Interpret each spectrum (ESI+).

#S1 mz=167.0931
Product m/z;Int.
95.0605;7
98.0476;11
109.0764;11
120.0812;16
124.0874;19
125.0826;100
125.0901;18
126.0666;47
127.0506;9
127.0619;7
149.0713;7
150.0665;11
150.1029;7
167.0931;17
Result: The ion is C7H11N4O+. Eluted at 357 s.
Peaks:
- 167.0931 = C7H11N4O+ (precursor)
- 150.0665 = C7H8N3O+ (NH3 lost)
- 127.0619 = C4H7N4O+ (C3H4 lost)
- 126.0666 = C5H8N3O+ (C2H3N lost)
- 125.0826 = C5H9N4+ (C2H2O lost)
- 124.0874 = C6H10N3+ (HNCO lost)
- 109.0764 = C6H9N2+ (CH2N2O lost)
- 95.0605 = C5H7N2+ (C2H4N2O lost)

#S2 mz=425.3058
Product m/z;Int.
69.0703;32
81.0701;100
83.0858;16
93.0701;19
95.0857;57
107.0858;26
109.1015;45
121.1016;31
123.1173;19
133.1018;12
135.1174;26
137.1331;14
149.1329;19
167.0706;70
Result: The ion is C28H41O3+. Likely class: Prenol lipids. Eluted at 352 s.
Peaks:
- 167.0706 = C9H11O3+
- 149.1329 = C11H17+
- 137.1331 = C10H17+
- 135.1174 = C10H15+
- 133.1018 = C10H13+
- 123.1173 = C9H15+
- 121.1016 = C9H13+
- 109.1015 = C8H13+
- 107.0858 = C8H11+
- 95.0857 = C7H11+
- 93.0701 = C7H9+
- 83.0858 = C6H11+
- 81.0701 = C6H9+
- 69.0703 = C5H9+

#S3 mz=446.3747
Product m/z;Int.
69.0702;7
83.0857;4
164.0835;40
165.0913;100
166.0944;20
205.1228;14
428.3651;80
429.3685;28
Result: Level 4: C27H47N3O2 | [M+H]+. Eluted at 354 s.
Peaks:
- 428.3651 = C27H46N3O+ (H2O lost)
- 205.1228 = C13H17O2+
- 165.0913 = C10H13O2+
- 164.0835 = C10H12O2+•
- 83.0857 = C6H11+
- 69.0702 = C5H9+

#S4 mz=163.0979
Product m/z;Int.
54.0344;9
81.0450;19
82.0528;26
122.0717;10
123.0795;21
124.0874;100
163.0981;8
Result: The ion is C8H11N4+. Eluted at 350 s.
Peaks:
- 163.0981 = C8H11N4+ (precursor)
- 124.0874 = C6H10N3+ (C2HN lost)
- 123.0795 = C6H9N3+•
- 122.0717 = C6H8N3+ (C2H3N lost)
- 81.0450 = C4H5N2+ (C4H6N2 lost)
- 54.0344 = C3H4N+ (C5H7N3 lost)

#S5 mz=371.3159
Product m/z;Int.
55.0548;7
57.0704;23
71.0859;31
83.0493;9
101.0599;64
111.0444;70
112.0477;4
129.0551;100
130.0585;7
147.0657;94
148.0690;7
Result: [M+H]+, C22H42O4, CCCCC(CC)COC(=O)CCCCC(=O)OCC(CC)CCCC, Di(2-ethylhexyl) adipate [level 2]. Belongs to Lipids and lipid-like molecules > Fatty Acyls. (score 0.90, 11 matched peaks). Eluted at 358 s.
Peaks:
- 147.0657 = C6H11O4+
- 129.0551 = C6H9O3+
- 111.0444 = C6H7O2+
- 101.0599 = C5H9O2+
- 83.0493 = C5H7O+
- 71.0859 = C5H11+
- 57.0704 = C4H9+
- 55.0548 = C4H7+

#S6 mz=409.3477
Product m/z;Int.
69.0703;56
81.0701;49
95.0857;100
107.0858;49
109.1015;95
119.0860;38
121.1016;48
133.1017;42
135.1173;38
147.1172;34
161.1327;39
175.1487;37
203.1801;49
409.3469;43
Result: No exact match. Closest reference: Beta-Boswellic acid, CC1CCC2(C)CCC3(C)C(=CCC4C5(C)CCC(O)C(C)(C(=O)O)C5CCC43C)C2C1C ([M+H-H2O]+ 439.3571), shifted by -30.0106 (-CH2O). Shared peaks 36, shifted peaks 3. Ion formula C29H45O+. The link is tentative. Eluted at 349 s.
Peaks:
- 409.3469 = C29H45O+ (precursor)
- 203.1801 = C15H23+
- 175.1487 = C13H19+
- 161.1327 = C12H17+
- 147.1172 = C11H15+
- 135.1173 = C10H15+
- 133.1017 = C10H13+
- 121.1016 = C9H13+
- 119.0860 = C9H11+
- 109.1015 = C8H13+
- 107.0858 = C8H11+
- 95.0857 = C7H11+
- 81.0701 = C6H9+
- 69.0703 = C5H9+

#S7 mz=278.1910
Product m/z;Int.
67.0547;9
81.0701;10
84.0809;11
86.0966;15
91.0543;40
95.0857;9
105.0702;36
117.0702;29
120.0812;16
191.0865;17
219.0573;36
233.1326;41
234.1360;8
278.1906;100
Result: The ion is C20H24N+. Likely class: Dibenzocycloheptenes. Eluted at 357 s.
Peaks:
- 278.1906 = C20H24N+ (precursor)
- 233.1326 = C18H17+ (C2H7N lost)
- 191.0865 = C15H11+ (C5H13N lost)
- 120.0812 = C8H10N+ (C12H14 lost)
- 117.0702 = C9H9+ (C11H15N lost)
- 105.0702 = C8H9+ (C12H15N lost)
- 95.0857 = C7H11+ (C13H13N lost)
- 91.0543 = C7H7+ (C13H17N lost)
- 86.0966 = C5H12N+ (C15H12 lost)
- 84.0809 = C5H10N+ (C15H14 lost)
- 81.0701 = C6H9+ (C14H15N lost)
- 67.0547 = C5H7+

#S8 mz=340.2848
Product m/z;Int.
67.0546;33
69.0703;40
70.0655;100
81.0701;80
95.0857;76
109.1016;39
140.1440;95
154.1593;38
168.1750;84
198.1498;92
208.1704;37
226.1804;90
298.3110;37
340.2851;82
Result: The ion is C20H38NO3+. Eluted at 349 s.
Peaks:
- 340.2851 = C20H38NO3+ (precursor)
- 226.1804 = C13H24NO2+ (C7H14O lost)
- 208.1704 = C13H22NO+ (C7H16O2 lost)
- 198.1498 = C11H20NO2+ (C9H18O lost)
- 168.1750 = C11H22N+ (C9H16O3 lost)
- 154.1593 = C10H20N+ (C10H18O3 lost)
- 140.1440 = C9H18N+
- 109.1016 = C8H13+
- 95.0857 = C7H11+
- 81.0701 = C6H9+
- 70.0655 = C4H8N+
- 69.0703 = C5H9+
- 67.0546 = C5H7+

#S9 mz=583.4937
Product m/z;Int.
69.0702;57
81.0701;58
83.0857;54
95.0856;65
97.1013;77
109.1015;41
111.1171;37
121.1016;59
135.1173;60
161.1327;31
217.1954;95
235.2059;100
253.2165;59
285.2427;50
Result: Ion formula probably C35H67O6+. This ion alone may not settle the call. Eluted at 358 s.
Peaks:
- 285.2427 = C17H33O3+
- 253.2165 = C16H29O2+
- 235.2059 = C16H27O+
- 217.1954 = C16H25+
- 161.1327 = C12H17+
- 135.1173 = C10H15+
- 121.1016 = C9H13+
- 111.1171 = C8H15+
- 109.1015 = C8H13+
- 97.1013 = C7H13+
- 95.0856 = C7H11+
- 83.0857 = C6H11+
- 81.0701 = C6H9+
- 69.0702 = C5H9+

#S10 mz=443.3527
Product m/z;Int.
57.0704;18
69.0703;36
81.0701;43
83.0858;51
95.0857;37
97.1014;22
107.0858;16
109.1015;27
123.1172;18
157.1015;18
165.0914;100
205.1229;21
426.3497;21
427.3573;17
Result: The ion is C29H47O3+. Eluted at 349 s.
Peaks:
- 426.3497 = C29H46O2+•
- 205.1229 = C13H17O2+
- 165.0914 = C10H13O2+
- 157.1015 = C12H13+
- 123.1172 = C9H15+
- 109.1015 = C8H13+
- 107.0858 = C8H11+
- 97.1014 = C7H13+
- 95.0857 = C7H11+
- 83.0858 = C6H11+
- 81.0701 = C6H9+
- 69.0703 = C5H9+
- 57.0704 = C4H9+

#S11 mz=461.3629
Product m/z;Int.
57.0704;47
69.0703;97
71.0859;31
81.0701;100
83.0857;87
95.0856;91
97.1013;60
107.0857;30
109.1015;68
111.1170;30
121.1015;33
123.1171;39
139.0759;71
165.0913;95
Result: The ion is C29H49O4+. Eluted at 355 s.
Peaks:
- 165.0913 = C10H13O2+
- 139.0759 = C8H11O2+
- 123.1171 = C9H15+
- 121.1015 = C9H13+
- 111.1170 = C8H15+
- 109.1015 = C8H13+
- 107.0857 = C8H11+
- 97.1013 = C7H13+
- 95.0856 = C7H11+
- 83.0857 = C6H11+
- 81.0701 = C6H9+
- 71.0859 = C5H11+
- 69.0703 = C5H9+
- 57.0704 = C4H9+

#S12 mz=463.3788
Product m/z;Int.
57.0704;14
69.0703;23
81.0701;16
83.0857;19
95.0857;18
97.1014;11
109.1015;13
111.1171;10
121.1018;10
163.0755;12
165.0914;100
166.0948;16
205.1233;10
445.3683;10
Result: C29H51O4+; most likely C29H50O4 as [M+H]+. No structure assigned. Eluted at 354 s.
Peaks:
- 445.3683 = C29H49O3+ (H2O lost)
- 205.1233 = C13H17O2+
- 165.0914 = C10H13O2+
- 163.0755 = C10H11O2+
- 121.1018 = C9H13+
- 111.1171 = C8H15+
- 109.1015 = C8H13+
- 97.1014 = C7H13+
- 95.0857 = C7H11+
- 83.0857 = C6H11+
- 81.0701 = C6H9+
- 69.0703 = C5H9+
- 57.0704 = C4H9+
Ranked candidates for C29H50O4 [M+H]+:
- CC1=C(C)C(=O)C(CCC(C)(O)CCCC(C)CCCC(C)CCCC(C)CO)=C(C)C1=O (14%)
- CC1=C(C)C(=O)C(CCC(C)(O)CCCC(C)CCCC(C)CCCC(C)(C)O)=C(C)C1=O (4%)
- CC1=C(C)C(=O)C2(CCC(C)(O)CCCC(C)CCCC(C)CCCC(C)C)OC2(C)C1=O (4%)
- other (78%)

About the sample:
Species: Mus musculus
Instrument: Q Exactive
Material: feces
Title: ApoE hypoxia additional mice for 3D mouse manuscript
Tags: bile acids, murine
